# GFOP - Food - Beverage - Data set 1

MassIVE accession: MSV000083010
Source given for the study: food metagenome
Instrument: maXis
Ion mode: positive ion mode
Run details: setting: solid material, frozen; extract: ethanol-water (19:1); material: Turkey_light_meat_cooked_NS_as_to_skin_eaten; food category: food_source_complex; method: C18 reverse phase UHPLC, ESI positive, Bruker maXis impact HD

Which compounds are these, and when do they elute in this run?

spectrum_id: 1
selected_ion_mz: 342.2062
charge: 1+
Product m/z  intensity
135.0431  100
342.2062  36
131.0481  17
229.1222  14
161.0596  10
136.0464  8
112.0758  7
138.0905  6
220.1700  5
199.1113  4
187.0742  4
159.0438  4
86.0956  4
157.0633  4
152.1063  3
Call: Neutral formula C21H27NO3 ([M+H]+); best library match Pipernonaline, SMILES C1CCCN(C(=O)C=CCCCCC=Cc2ccc3c(c2)OCO3)C1. Regioisomers cannot be ruled out by MS2. Class: Organoheterocyclic compounds / Benzodioxoles. Observed at 7.17 min.
Peaks: 86.0956 C5H12N+; 112.0758 C6H10NO+; 131.0481 C9H7O+; 135.0431 C8H7O2+; 138.0905 C8H12NO+; 152.1063 C9H14NO+ (loss of C12H14O2); 157.0633 C11H9O+ (loss of C10H19NO2); 159.0438 C10H7O2+ (loss of C11H21NO); 161.0596 C10H9O2+ (loss of C11H19NO); 187.0742 C12H11O2+ (loss of C9H17NO); 199.1113 C14H15O+ (loss of C7H13NO2); 220.1700 C14H22NO+ (loss of C7H6O2); 229.1222 C15H17O2+ (loss of C6H11NO); 342.2062 C21H28NO3+ precursor

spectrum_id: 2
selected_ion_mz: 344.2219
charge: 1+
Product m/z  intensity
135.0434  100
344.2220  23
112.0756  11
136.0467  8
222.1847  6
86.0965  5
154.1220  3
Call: Level 2: Piperolein B | C21H29NO3 | [M+H]+ | C(CC=Cc1ccc2c(c1)OCO2)CCCCC(=O)N1CCCCC1. Compound class: Organoheterocyclic compounds / Benzodioxoles. Observed at 7.36 min.
Peaks: 86.0965 C5H12N+; 112.0756 C6H10NO+; 135.0434 C8H7O2+; 154.1220 C9H16NO+ (loss of C12H14O2); 222.1847 C14H24NO+ (loss of C7H6O2); 344.2220 C21H30NO3+ precursor

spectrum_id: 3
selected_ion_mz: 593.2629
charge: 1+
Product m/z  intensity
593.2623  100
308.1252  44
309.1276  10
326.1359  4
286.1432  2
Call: Composition C34H38N2NaO6+; not identified further. (p = 0.96). Observed at 7.17 min.
Peaks: 286.1432 C17H20NO3+; 593.2623 C34H38N2NaO6+ precursor

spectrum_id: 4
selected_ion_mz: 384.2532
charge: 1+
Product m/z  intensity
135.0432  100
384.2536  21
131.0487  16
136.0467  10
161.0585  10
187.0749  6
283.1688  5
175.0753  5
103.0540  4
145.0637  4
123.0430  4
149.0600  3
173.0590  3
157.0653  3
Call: Putatively guineensine (C24H33NO3, [M+H]+): CC(C)CNC(=O)C=CC=CCCCCCCC=Cc1ccc2c(c1)OCO2 Branching and double-bond position are not determined by this spectrum. Belongs to Organoheterocyclic compounds / Benzodioxoles. Observed at 7.99 min.
Peaks: 103.0540 C8H7+; 123.0430 C7H7O2+; 131.0487 C9H7O+; 135.0432 C8H7O2+; 145.0637 C10H9O+; 149.0600 C9H9O2+; 161.0585 C10H9O2+; 173.0590 C11H9O2+; 175.0753 C11H11O2+; 187.0749 C12H11O2+ (loss of C12H23NO); 283.1688 C19H23O2+ (loss of C5H11NO); 384.2536 C24H34NO3+ precursor

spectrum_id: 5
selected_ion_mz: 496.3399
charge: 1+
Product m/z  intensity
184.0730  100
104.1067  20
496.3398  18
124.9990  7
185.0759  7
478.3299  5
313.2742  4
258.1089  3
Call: [M+H]+ of LPC 16:0, C24H50NO7P (rule-based lipid annotation). Observed at 7.01 min.
Peaks: 104.1067 C5H14NO+; 124.9990 C2H6O4P+; 184.0730 C5H15NO4P+; 313.2742 C19H37O3+ (loss of C5H14NO4P); 478.3299 C24H49NO6P+ (loss of H2O); 496.3398 C24H51NO7P+ precursor

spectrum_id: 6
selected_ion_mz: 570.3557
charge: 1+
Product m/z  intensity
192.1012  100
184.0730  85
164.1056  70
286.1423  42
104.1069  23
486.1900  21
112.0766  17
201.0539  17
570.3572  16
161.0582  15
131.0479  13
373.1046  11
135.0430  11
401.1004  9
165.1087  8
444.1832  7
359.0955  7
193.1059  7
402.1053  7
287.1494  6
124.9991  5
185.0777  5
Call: [M+H]+ of LPC 22:5, C30H52NO7P (rule-based lipid annotation). Observed at 6.98 min.
Peaks: 104.1069 C5H14NO+; 124.9991 C2H6O4P+; 131.0479 C9H7O+; 135.0430 C8H7O2+; 161.0582 C10H9O2+; 164.1056 C10H14NO+; 184.0730 C5H15NO4P+; 192.1012 C11H14NO2+; 201.0539 C12H9O3+; 286.1423 C17H20NO3+; 570.3572 C30H53NO7P+ precursor

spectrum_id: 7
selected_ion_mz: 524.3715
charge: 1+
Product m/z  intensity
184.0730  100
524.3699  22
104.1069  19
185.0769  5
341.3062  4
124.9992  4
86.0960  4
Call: lysophosphatidylcholine; LPC 18:0; C26H54NO7P; [M+H]+. Observed at 7.65 min.
Peaks: 104.1069 C5H14NO+; 124.9992 C2H6O4P+; 184.0730 C5H15NO4P+; 524.3699 C26H55NO7P+ precursor

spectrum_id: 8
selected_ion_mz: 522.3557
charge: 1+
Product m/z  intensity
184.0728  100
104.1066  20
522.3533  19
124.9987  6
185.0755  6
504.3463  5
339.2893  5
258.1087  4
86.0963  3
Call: Level 3: LPC 18:1 | C26H52NO7P | [M+H]+. The chain is known only by its carbons and double bonds. Observed at 7.18 min.
Peaks: 104.1066 C5H14NO+; 124.9987 C2H6O4P+; 184.0728 C5H15NO4P+; 258.1087 C8H21NO6P+; 339.2893 C21H39O3+ (loss of C5H14NO4P); 522.3533 C26H53NO7P+ precursor

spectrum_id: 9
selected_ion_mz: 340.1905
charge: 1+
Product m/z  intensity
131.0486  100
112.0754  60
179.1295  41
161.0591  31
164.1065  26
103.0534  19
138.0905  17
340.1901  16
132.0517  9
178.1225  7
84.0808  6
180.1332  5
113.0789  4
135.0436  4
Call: Composition C21H26NO3+; not identified further. Likely class: Benzodioxoles. (p = 0.99). Observed at 7.03 min.
Peaks: 84.0808 C5H10N+; 103.0534 C8H7+; 112.0754 C6H10NO+; 131.0486 C9H7O+; 135.0436 C8H7O2+; 138.0905 C8H12NO+; 161.0591 C10H9O2+ (loss of C11H17NO); 164.1065 C10H14NO+ (loss of C11H12O2); 178.1225 C11H16NO+ (loss of C10H10O2); 179.1295 C11H17NO+•; 340.1901 C21H26NO3+ precursor

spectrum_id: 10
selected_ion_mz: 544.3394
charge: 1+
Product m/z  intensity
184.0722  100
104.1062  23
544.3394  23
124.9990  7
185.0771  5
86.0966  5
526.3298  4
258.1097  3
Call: Fragments are those of a lysophosphatidylcholine. Mass fits LPC 20:4, C28H50NO7P, as [M+H]+. The chain is known only by its carbons and double bonds. Observed at 6.83 min.
Peaks: 86.0966 C5H12N+; 104.1062 C5H14NO+; 124.9990 C2H6O4P+; 184.0722 C5H15NO4P+; 544.3394 C28H51NO7P+ precursor

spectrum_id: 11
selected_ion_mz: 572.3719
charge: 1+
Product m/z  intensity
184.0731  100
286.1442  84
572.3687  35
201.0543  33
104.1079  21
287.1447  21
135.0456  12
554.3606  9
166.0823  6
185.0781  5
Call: LPC 22:4, C30H54NO7P, [M+H]+; lysophosphatidylcholine by its class-specific fragments. The chain is known only by its carbons and double bonds. Observed at 7.29 min.
Peaks: 184.0731 C5H15NO4P+; 201.0543 C12H9O3+; 286.1442 C17H20NO3+; 554.3606 C30H53NO6P+ (loss of H2O); 572.3687 C30H55NO7P+ precursor
